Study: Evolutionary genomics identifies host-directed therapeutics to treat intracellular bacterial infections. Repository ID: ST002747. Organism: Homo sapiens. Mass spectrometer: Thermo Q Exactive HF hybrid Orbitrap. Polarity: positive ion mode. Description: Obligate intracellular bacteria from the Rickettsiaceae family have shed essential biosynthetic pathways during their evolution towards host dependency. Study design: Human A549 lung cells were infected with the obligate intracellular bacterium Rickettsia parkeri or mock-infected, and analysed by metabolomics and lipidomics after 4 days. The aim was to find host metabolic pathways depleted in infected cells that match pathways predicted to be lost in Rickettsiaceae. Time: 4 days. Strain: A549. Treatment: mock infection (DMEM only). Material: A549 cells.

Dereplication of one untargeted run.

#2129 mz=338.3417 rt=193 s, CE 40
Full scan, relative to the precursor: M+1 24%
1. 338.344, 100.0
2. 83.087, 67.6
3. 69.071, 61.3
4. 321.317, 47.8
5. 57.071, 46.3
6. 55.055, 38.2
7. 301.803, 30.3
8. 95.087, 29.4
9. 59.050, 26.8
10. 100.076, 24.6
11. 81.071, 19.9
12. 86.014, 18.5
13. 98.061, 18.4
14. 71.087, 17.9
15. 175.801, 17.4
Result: Ion formula C22H44NO+; adduct and structure open. (p = 1.00).
Assigned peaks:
  338.344: C22H44NO+ (precursor)
  321.317: C22H41O+ loss of NH3
  100.076: C5H10NO+
  98.061: C5H8NO+
  95.087: C7H11+
  83.087: C6H11+
  81.071: C6H9+
  71.087: C5H11+
  69.071: C5H9+
  59.050: C3H7O+
  57.071: C4H9+
  55.055: C4H7+

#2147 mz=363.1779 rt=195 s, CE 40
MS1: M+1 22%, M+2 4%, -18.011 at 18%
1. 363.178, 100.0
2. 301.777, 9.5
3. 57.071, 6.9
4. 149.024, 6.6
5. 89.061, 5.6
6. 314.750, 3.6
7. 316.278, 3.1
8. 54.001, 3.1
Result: Unassigned.

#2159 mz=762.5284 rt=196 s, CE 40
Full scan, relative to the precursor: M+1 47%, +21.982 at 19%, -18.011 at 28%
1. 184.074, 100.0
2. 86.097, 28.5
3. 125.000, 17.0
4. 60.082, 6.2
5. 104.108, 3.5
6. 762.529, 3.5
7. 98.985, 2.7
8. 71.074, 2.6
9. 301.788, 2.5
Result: C40H77NO10P+; most likely C40H76NO10P as [M+H]+. No structure assigned. Likely class: Glycerophospholipids. (p = 0.94).
Assigned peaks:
  762.529: C40H77NO10P+ (precursor)
  184.074: C5H15NO4P+
  125.000: C2H6O4P+
  86.097: C5H12N+
  60.082: C3H10N+

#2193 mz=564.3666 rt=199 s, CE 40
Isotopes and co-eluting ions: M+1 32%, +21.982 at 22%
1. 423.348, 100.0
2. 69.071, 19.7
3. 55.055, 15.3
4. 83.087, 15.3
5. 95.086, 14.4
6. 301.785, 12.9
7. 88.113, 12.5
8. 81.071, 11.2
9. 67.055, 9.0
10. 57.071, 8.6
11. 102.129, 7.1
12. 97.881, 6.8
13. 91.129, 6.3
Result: [M+H]+ of PE 23:1, C28H54NO8P. (p = 0.93).
Assigned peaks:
  423.348: C26H47O4+ loss of C2H8NO4P
  102.129: C6H16N+
  95.086: C7H11+
  88.113: C5H14N+
  83.087: C6H11+
  81.071: C6H9+
  69.071: C5H9+
  67.055: C5H7+
  57.071: C4H9+
  55.055: C4H7+

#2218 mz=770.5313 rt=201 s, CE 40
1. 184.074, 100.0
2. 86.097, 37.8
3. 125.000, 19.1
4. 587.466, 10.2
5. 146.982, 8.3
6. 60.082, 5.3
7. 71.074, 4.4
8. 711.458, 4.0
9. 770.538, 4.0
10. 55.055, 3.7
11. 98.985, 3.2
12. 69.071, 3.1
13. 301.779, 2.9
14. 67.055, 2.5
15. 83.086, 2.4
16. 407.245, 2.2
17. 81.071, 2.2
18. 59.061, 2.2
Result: Ion formula C40H78NNaO9P+; adduct and structure open. Likely class: Glycerophospholipids. Another ion of the same compound would help confirm this. (p = 0.92).
Assigned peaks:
  770.538: C40H78NNaO9P+ (precursor)
  587.466: C35H64NaO5+ loss of C5H14NO4P
  146.982: C2H5NaO4P+
  86.097: C5H12N+
  60.082: C3H10N+

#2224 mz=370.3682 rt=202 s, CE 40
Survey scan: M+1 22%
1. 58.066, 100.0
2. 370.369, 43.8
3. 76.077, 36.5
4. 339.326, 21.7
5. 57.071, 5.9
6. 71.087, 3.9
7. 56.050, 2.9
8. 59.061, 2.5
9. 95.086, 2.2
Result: C23H48NO2+; most likely C23H47NO2 as [M+H]+. No structure assigned. Likely class: Fatty Acyls. (p = 0.99).
Ranked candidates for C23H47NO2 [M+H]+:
  CCCCCCCCCCCCCCCCCCCC(=O)N(C)CCO (in silico) (0.06)
  N-(2-hydroxypropyl)icosanamide, CCCCCCCCCCCCCCCCCCCC(=O)NCC(C)O (0.04)
  N-(2-hydroxyethyl)-N,3,7,11,15-pentamethylhexadecanamide, CC(C)CCCC(C)CCCC(C)CCCC(C)CC(=O)N(C)CCO (0.03)
  none of these (0.87)
Assigned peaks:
  370.369: C23H48NO2+ (precursor)
  76.077: C3H10NO+
  58.066: C3H8N+
  57.071: C4H9+

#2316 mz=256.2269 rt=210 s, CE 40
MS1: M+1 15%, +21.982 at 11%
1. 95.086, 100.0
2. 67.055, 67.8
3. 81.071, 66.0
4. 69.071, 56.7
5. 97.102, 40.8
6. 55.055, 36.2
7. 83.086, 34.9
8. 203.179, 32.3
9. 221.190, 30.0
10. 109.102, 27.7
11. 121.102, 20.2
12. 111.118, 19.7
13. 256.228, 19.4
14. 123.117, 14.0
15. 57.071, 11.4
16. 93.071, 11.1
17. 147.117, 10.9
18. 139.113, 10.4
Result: Ion formula C15H30NO2+; adduct and structure open. (p = 1.00).
Assigned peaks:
  256.228: C15H30NO2+ (precursor)
  221.190: C15H25O+ loss of H2O + NH3
  139.113: C9H15O+ loss of C6H15NO
  123.117: C9H15+ loss of C6H15NO2
  121.102: C9H13+ loss of C6H17NO2
  111.118: C8H15+ loss of C7H15NO2
  109.102: C8H13+ loss of C7H17NO2
  97.102: C7H13+ loss of C8H17NO2
  95.086: C7H11+ loss of C8H19NO2
  93.071: C7H9+ loss of C8H21NO2
  83.086: C6H11+ loss of C9H19NO2
  81.071: C6H9+ loss of C9H21NO2
  69.071: C5H9+ loss of C10H21NO2
  67.055: C5H7+ loss of C10H23NO2
  57.071: C4H9+ loss of C11H21NO2
  55.055: C4H7+

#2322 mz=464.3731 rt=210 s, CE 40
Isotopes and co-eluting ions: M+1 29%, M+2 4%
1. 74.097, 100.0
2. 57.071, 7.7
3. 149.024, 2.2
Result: Tentative composition C28H50NO4+. (p = 0.78).
Assigned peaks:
  74.097: C4H12N+
  57.071: C4H9+

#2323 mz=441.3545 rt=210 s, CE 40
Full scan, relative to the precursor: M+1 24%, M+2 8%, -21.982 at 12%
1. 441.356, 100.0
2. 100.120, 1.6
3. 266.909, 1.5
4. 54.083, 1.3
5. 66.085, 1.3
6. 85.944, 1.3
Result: Unassigned.

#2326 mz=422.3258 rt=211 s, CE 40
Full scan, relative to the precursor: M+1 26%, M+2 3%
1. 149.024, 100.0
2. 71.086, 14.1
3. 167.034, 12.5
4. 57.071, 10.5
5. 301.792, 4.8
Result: C25H44NO4+; most likely C25H40O4 as [M+NH4]+. No structure assigned. Likely class: Benzene and substituted derivatives. (p = 0.94).
Assigned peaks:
  167.034: C8H7O4+
  149.024: C8H5O3+
  71.086: C5H11+
  57.071: C4H9+

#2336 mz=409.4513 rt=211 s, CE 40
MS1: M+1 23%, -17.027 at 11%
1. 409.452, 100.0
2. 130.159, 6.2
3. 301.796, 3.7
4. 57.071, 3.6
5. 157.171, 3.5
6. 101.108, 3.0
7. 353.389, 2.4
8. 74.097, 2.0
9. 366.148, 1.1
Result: Ion formula C27H57N2+; adduct and structure open. Another ion of the same compound would help confirm this. (p = 0.95).
Assigned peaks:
  409.452: C27H57N2+ (precursor)
  157.171: C9H21N2+
  130.159: C8H20N+
  101.108: C5H13N2+
  74.097: C4H12N+
  57.071: C4H9+

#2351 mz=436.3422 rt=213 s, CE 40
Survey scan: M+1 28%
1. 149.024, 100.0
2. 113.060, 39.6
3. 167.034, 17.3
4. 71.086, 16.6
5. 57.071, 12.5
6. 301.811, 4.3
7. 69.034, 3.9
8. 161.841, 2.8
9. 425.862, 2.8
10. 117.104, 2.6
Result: Ion formula C26H46NO4+; adduct and structure open. Likely class: Benzene and substituted derivatives. (p = 1.00).
Assigned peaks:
  167.034: C8H7O4+
  149.024: C8H5O3+
  113.060: C6H9O2+
  71.086: C5H11+
  57.071: C4H9+
